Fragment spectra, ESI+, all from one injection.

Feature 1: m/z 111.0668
67.0297 63 C3H3N2+ (loss of CH4N2)
70.0407 999
70.0657 108
83.0610 60
94.0406 84 C4H4N3+ (loss of NH3)
96.0687 57
111.0668 802 precursor
Assignment: The ion is C4H7N4+. Estimated probability 0.99. Eluted at 14.2 min.

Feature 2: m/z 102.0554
56.0502 234 C3H6N+ (loss of CH2O2)
58.0656 40 C3H8N+ (loss of CO2)
59.0610 181
60.0451 994 C2H6NO+ (loss of C2H2O)
74.0605 166 C3H8NO+ (loss of CO)
102.0553 999 precursor
Assignment: The ion is C4H8NO2+. Estimated probability 0.92. Eluted at 14.2 min.

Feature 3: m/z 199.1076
67.9472 52
74.0971 999 C4H12N+ (loss of C5H3NO3)
100.0763 310 C5H10NO+ (loss of C4H5NO2)
109.0761 61 C6H9N2+ (loss of C3H6O3)
121.0765 301 C7H9N2+ (loss of C2H6O3)
135.0918 270 C8H11N2+ (loss of CH2O2 + H2O)
151.0866 113 C8H11N2O+ (loss of CH4O2)
163.0869 707 C9H11N2O+ (loss of 2 H2O)
181.0971 376 C9H13N2O2+ (loss of H2O)
181.1339 122
199.1078 519 precursor
Assignment: Likely formula C9H14N2O3 ([M+H]+, ion C9H15N2O3+). Estimated probability 0.92. Eluted at 14.2 min.
Chance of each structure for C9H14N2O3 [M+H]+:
  2-Methyl-3-(2',3',4'-trihydroxybutyl)pyrazine, Cc1nccnc1CC(O)C(O)CO, p=0.34
  4-(6-methylpyrazin-2-yl)butane-1,2,3-triol, Cc1cncc(CC(O)C(O)CO)n1, p=0.09
  something else, p=0.57

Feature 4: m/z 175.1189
60.0564 511
70.0658 999 C4H8N+ (loss of C2H7N3O2)
72.0815 57 C4H10N+ (loss of C2H5N3O2)
112.0873 71 C5H10N3+ (loss of CH5NO2)
116.0709 584 C5H10NO2+ (*CCCC(N)C(=O)O)
130.0977 230 C5H12N3O+ (loss of CH3NO)
158.0925 182 C6H12N3O2+ (loss of NH3)
175.1190 685 precursor
Assignment: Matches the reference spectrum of Arginine. Formula C6H14N4O2, ion [M+H]+, structure N=C(N)NCCCC(N)C(=O)O. Eluted at 14.3 min.

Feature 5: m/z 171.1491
55.0550 44 C4H7+ (loss of C5H12N2O)
72.0451 706 C3H6NO+ (loss of C6H13N)
83.0861 143 C6H11+ (loss of C3H8N2O)
89.0715 849 C3H9N2O+ (loss of C6H10)
153.1024 60
171.1492 999 precursor
Assignment: Likely formula C9H18N2O ([M+H]+, ion C9H19N2O+). Estimated probability 0.90. Eluted at 14.4 min.
Chance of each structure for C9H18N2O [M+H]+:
  3-Cyclohexyl-1,1-dimethylurea, CN(C)C(=O)NC1CCCCC1, p=0.28
  something else, p=0.72

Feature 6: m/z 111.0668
67.0299 51 C3H3N2+ (loss of CH4N2)
70.0407 999
70.0658 118
83.0610 51
94.0404 84 C4H4N3+ (loss of NH3)
96.0686 43
111.0669 772 precursor
Assignment: The ion is C4H7N4+. Estimated probability 0.99. Eluted at 14.4 min.

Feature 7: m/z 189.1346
60.0564 85
84.0814 639 C5H10N+ (loss of C2H7N3O2)
86.0971 80 C5H12N+ (loss of C2H5N3O2)
126.1028 111 C6H12N3+ (loss of CH5NO2)
130.0863 352 C6H12NO2+ (*CCCCC(N)C(=O)O)
144.1132 999 C6H14N3O+ (loss of CH3NO)
172.1079 244 C7H14N3O2+ (loss of NH3)
189.1347 831 precursor
Assignment: Neutral formula C7H16N4O2 ([M+H]+); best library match Homoarginine, SMILES NC(N)=NCCCCC(N)C(=O)O. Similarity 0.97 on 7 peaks. Eluted at 14.5 min.

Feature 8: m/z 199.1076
74.0971 999 C4H12N+ (loss of C5H3NO3)
83.0863 51 C6H11+ (loss of C3H4N2O3)
100.0762 115 C5H10NO+ (loss of C4H5NO2)
121.0761 282 C7H9N2+ (loss of C2H6O3)
132.9132 52
135.0917 348 C8H11N2+ (loss of CH2O2 + H2O)
137.0705 58 C7H9N2O+ (loss of C2H6O2)
151.0868 76 C8H11N2O+ (loss of CH4O2)
163.0863 681 C9H11N2O+ (loss of 2 H2O)
164.1667 53
181.0979 376 C9H13N2O2+ (loss of H2O)
181.1339 203
199.1079 412 precursor
Assignment: Likely formula C9H14N2O3 ([M+H]+, ion C9H15N2O3+). Estimated probability 0.92. Eluted at 14.5 min.
Chance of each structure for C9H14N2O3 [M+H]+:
  2-Methyl-3-(2',3',4'-trihydroxybutyl)pyrazine, Cc1nccnc1CC(O)C(O)CO, p=0.34
  4-(6-methylpyrazin-2-yl)butane-1,2,3-triol, Cc1cncc(CC(O)C(O)CO)n1, p=0.09
  something else, p=0.57

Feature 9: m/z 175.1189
60.0564 512
70.0658 999 C4H8N+ (loss of C2H7N3O2)
72.0815 52 C4H10N+ (loss of C2H5N3O2)
112.0874 72 C5H10N3+ (loss of CH5NO2)
116.0709 597 C5H10NO2+ (*CCCC(N)C(=O)O)
130.0977 227 C5H12N3O+ (loss of CH3NO)
158.0926 201 C6H12N3O2+ (loss of NH3)
175.1190 754 precursor
Assignment: [M+H]+ of Arginine (C6H14N4O2); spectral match. N=C(N)NCCCC(N)C(=O)O. Class: Organic acids and derivatives / Carboxylic acids and derivatives. Eluted at 14.6 min.

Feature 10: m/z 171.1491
55.0551 56 C4H7+ (loss of C5H12N2O)
72.0451 636 C3H6NO+ (loss of C6H13N)
83.0860 142 C6H11+ (loss of C3H8N2O)
89.0715 797 C3H9N2O+ (loss of C6H10)
153.1020 65
171.1491 999 precursor
Assignment: Likely formula C9H18N2O ([M+H]+, ion C9H19N2O+). Estimated probability 0.90. Eluted at 14.6 min.
Chance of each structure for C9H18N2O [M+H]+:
  3-Cyclohexyl-1,1-dimethylurea, CN(C)C(=O)NC1CCCCC1, p=0.28
  something else, p=0.72

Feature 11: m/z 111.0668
67.0297 67 C3H3N2+ (loss of CH4N2)
70.0407 999
70.0658 143
83.0609 55
94.0404 78 C4H4N3+ (loss of NH3)
96.0688 42
111.0669 749 precursor
Assignment: The ion is C4H7N4+. Estimated probability 0.99. Eluted at 14.6 min.

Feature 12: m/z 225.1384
98.1376 18
132.0813 43 C9H10N+ (loss of C6H7N)
166.0654 116 C12H8N+ (loss of C3H9N)
169.0893 98 C12H11N+•
183.0921 123 C12H11N2+ (loss of C3H6)
184.1125 40 C13H14N+ (loss of C2H3N)
209.9721 35
225.1390 999 precursor
Assignment: The ion is C15H17N2+. Estimated probability 0.99. Eluted at 14.7 min.

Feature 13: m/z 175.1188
60.0564 494
70.0658 999 C4H8N+ (loss of C2H7N3O2)
72.0815 54 C4H10N+ (loss of C2H5N3O2)
112.0872 76 C5H10N3+ (loss of CH5NO2)
116.0708 547 C5H10NO2+ (*CCCC(N)C(=O)O)
130.0976 230 C5H12N3O+ (loss of CH3NO)
158.0925 183 C6H12N3O2+ (loss of NH3)
175.1189 685 precursor
Assignment: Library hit: Arginine; C6H14N4O2; [M+H]+; N=C(N)NCCCC(N)C(=O)O. Eluted at 14.8 min.

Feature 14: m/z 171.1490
55.0550 38 C4H7+ (loss of C5H12N2O)
72.0451 637 C3H6NO+ (loss of C6H13N)
83.0862 154 C6H11+ (loss of C3H8N2O)
89.0715 755 C3H9N2O+ (loss of C6H10)
153.1024 64
171.1493 999 precursor
Assignment: Likely formula C9H18N2O ([M+H]+, ion C9H19N2O+). Estimated probability 0.90. Eluted at 14.8 min.
Chance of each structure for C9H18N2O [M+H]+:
  3-Cyclohexyl-1,1-dimethylurea, CN(C)C(=O)NC1CCCCC1, p=0.28
  something else, p=0.72

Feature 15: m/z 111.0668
67.0297 52 C3H3N2+ (loss of CH4N2)
70.0407 999
70.0659 108
83.0609 60
94.0404 62 C4H4N3+ (loss of NH3)
96.0686 43
111.0668 667 precursor
Assignment: The ion is C4H7N4+. Estimated probability 0.99. Eluted at 14.8 min.

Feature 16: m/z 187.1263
83.0860 163 C6H11+ (loss of C3H8N2S)
88.0222 999 C3H6NS+ (loss of C6H13N)
109.0764 42 C6H9N2+ (loss of C3H10S)
187.1259 348 precursor
Assignment: Likely formula C9H18N2S ([M+H]+, ion C9H19N2S+). Estimated probability 0.92. Eluted at 14.9 min.
Chance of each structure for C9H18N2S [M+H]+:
  3-cyclohexyl-1,1-dimethylthiourea, CN(C)C(=S)NC1CCCCC1, p=0.08
  N,4-diethyl-4-methyl-1,3-thiazinan-2-imine, CCN=C1NC(C)(CC)CCS1, p=0.04
  CSCC(N)=NC1CCCCC1 (in silico), p=0.03
  something else, p=0.85

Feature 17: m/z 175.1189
60.0564 488
70.0659 999 C4H8N+ (loss of C2H7N3O2)
72.0814 48 C4H10N+ (loss of C2H5N3O2)
112.0872 79 C5H10N3+ (loss of CH5NO2)
116.0709 571 C5H10NO2+ (*CCCC(N)C(=O)O)
130.0976 232 C5H12N3O+ (loss of CH3NO)
157.1082 41 C6H13N4O+ (loss of H2O)
158.0925 172 C6H12N3O2+ (loss of NH3)
175.1191 687 precursor
Assignment: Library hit: Arginine; C6H14N4O2; [M+H]+; N=C(N)NCCCC(N)C(=O)O. Eluted at 15.0 min.

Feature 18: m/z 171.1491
55.0550 58 C4H7+ (loss of C5H12N2O)
72.0451 696 C3H6NO+ (loss of C6H13N)
83.0861 167 C6H11+ (loss of C3H8N2O)
89.0715 766 C3H9N2O+ (loss of C6H10)
153.1023 61
171.1492 999 precursor
Assignment: Likely formula C9H18N2O ([M+H]+, ion C9H19N2O+). Estimated probability 0.90. Eluted at 15.0 min.
Chance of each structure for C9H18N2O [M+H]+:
  3-Cyclohexyl-1,1-dimethylurea, CN(C)C(=O)NC1CCCCC1, p=0.28
  something else, p=0.72

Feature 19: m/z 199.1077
64.9225 60
74.0972 999 C4H12N+ (loss of C5H3NO3)
100.0759 296 C5H10NO+ (loss of C4H5NO2)
121.0765 357 C7H9N2+ (loss of C2H6O3)
133.0765 64 C8H9N2+ (loss of CH6O3)
135.0916 325 C8H11N2+ (loss of CH2O2 + H2O)
148.0766 55
163.0864 662 C9H11N2O+ (loss of 2 H2O)
175.9691 50
181.0969 371 C9H13N2O2+ (loss of H2O)
181.1342 83
199.1086 424 precursor
Assignment: Likely formula C9H14N2O3 ([M+H]+, ion C9H15N2O3+). Estimated probability 0.92. Eluted at 15.0 min.
Chance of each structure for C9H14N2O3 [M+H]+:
  2-Methyl-3-(2',3',4'-trihydroxybutyl)pyrazine, Cc1nccnc1CC(O)C(O)CO, p=0.34
  4-(6-methylpyrazin-2-yl)butane-1,2,3-triol, Cc1cncc(CC(O)C(O)CO)n1, p=0.09
  something else, p=0.57

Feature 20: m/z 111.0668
67.0299 61 C3H3N2+ (loss of CH4N2)
70.0408 999
70.0659 114
83.0610 69
94.0405 81 C4H4N3+ (loss of NH3)
96.0688 44
111.0669 735 precursor
Assignment: The ion is C4H7N4+. Estimated probability 0.99. Eluted at 15.0 min.

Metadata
Sample origin: Homo sapiens
Instrument: Q-Exactive HF
This injection: treatment: before mindfulness training (control); time: before training
Study: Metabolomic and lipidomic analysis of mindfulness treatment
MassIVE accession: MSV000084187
